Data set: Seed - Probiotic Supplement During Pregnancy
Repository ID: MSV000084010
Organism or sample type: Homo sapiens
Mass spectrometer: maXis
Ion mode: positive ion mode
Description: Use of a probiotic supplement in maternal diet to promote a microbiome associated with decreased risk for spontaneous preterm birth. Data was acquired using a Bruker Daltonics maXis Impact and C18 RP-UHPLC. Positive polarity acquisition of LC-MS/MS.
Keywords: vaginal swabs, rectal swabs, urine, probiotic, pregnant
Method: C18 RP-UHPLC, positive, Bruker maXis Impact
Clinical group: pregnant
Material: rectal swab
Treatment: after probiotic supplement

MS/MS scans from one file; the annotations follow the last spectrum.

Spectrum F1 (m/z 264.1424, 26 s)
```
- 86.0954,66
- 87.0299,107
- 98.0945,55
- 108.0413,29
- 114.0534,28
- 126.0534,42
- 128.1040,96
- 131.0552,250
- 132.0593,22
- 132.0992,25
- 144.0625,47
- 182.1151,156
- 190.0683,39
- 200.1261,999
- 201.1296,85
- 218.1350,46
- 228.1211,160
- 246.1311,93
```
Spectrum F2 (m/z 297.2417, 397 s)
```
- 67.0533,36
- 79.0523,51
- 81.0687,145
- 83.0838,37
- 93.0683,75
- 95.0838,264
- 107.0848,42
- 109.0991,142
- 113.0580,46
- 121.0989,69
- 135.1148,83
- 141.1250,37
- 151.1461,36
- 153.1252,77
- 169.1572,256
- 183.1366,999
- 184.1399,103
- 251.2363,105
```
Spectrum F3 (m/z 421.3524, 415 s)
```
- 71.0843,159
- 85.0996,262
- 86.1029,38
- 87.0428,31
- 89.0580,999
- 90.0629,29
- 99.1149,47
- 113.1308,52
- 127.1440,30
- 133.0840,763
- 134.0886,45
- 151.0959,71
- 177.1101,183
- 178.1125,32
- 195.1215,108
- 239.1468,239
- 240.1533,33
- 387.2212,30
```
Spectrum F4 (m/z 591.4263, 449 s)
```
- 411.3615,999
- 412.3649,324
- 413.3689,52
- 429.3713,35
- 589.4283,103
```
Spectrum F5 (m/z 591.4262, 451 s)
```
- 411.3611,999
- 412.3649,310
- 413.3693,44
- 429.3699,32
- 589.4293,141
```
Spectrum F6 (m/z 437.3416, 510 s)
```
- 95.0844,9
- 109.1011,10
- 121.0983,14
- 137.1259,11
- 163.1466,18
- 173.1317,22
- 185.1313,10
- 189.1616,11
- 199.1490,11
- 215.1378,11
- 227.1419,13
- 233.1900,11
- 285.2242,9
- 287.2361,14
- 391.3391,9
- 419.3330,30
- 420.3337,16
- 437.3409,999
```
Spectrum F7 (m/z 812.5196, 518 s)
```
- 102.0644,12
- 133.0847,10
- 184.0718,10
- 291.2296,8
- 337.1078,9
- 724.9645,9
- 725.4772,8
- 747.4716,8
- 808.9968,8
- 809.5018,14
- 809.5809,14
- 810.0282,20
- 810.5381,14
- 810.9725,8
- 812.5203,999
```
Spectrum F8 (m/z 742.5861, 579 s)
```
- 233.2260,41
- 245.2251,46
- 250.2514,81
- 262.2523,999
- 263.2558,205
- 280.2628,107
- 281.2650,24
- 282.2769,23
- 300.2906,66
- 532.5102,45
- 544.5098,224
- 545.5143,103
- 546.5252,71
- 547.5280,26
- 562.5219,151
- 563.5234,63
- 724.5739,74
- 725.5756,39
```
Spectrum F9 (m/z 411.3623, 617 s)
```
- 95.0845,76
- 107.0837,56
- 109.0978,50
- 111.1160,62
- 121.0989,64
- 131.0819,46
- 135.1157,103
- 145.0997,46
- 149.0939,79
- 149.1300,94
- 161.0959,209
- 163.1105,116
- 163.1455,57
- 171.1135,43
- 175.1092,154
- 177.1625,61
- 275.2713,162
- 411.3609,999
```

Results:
F1 (264.1424): Likely formula C11H21NO6 ([M+H]+, ion C11H22NO6+).
Chance of each structure for C11H21NO6 [M+H]+: CC(C)CC(NCC(=O)C(O)C(O)CO)C(=O)O (0.19); CC(C)CC(NCC1(O)OCC(O)C1O)C(=O)O (in silico) (0.16); not listed (0.65)
F2 (297.2417): Fragment formulas: 183.1366 C11H19O2+, 169.1572 C11H21O+, 95.0838 C7H11+, 81.0687 C6H9+. The ion is C18H33O3+.
F3 (421.3524): Fragments: 239.1468 C10H23O6+, 195.1215 C8H19O5+, 85.0996 C6H13+, 71.0843 C5H11+. Likely formula C23H48O6 ([M+H]+, ion C23H49O6+).
Chance of each structure for C23H48O6 [M+H]+: 2-[2-[2-[2-(2-tridecoxyethoxy)ethoxy]ethoxy]ethoxy]ethanol, CCCCCCCCCCCCCOCCOCCOCCOCCOCCO (0.47); CC(C)CC(C)CC(C)CC(C)COCCOCCOCCOCCOCCO (0.04); not listed (0.49)
F4 (591.4263): Likely formula C35H58O7 ([M+H]+, ion C35H59O7+).
Chance of each structure for C35H58O7 [M+H]+: CCC(CCC(C)C1CCC2C3C(=O)C=C4CC(OC5OC(CO)C(O)C(O)C5O)CCC4(C)C3CCC12C)C(C)C (0.47); not listed (0.53)
F5 (591.4262): Likely formula C35H58O7 ([M+H]+, ion C35H59O7+).
Chance of each structure for C35H58O7 [M+H]+: CCC(CCC(C)C1CCC2C3C(=O)C=C4CC(OC5OC(CO)C(O)C(O)C5O)CCC4(C)C3CCC12C)C(C)C (0.47); not listed (0.53)
F6 (437.3416): The ion is C30H45O2+.
F7 (812.5196): Precursor ion composition C47H75NO8P+; no structure assigned.
F8 (742.5861): Assigned ions: 544.5098 C36H66NO2+, 262.2523 C18H32N+. Likely formula C42H79NO9 ([M+H]+, ion C42H80NO9+). Likely class: Sphingolipids.
F9 (411.3623): Main product ions: 275.2713 C20H35+, 161.0959 C11H13O+. The ion is C29H47O+.
Chance of each structure for C29H46O [M+H]+: Stigmasta-4,6-dien-3-one, CCC(CCC(C)C1CCC2C3C=CC4=CC(=O)CCC4(C)C3CCC12C)C(C)C (0.36); Stigmasta-3,5-dien-7-one, CCC(CCC(C)C1CCC2C3C(=O)C=C4C=CCCC4(C)C3CCC12C)C(C)C (0.06); not listed (0.58)
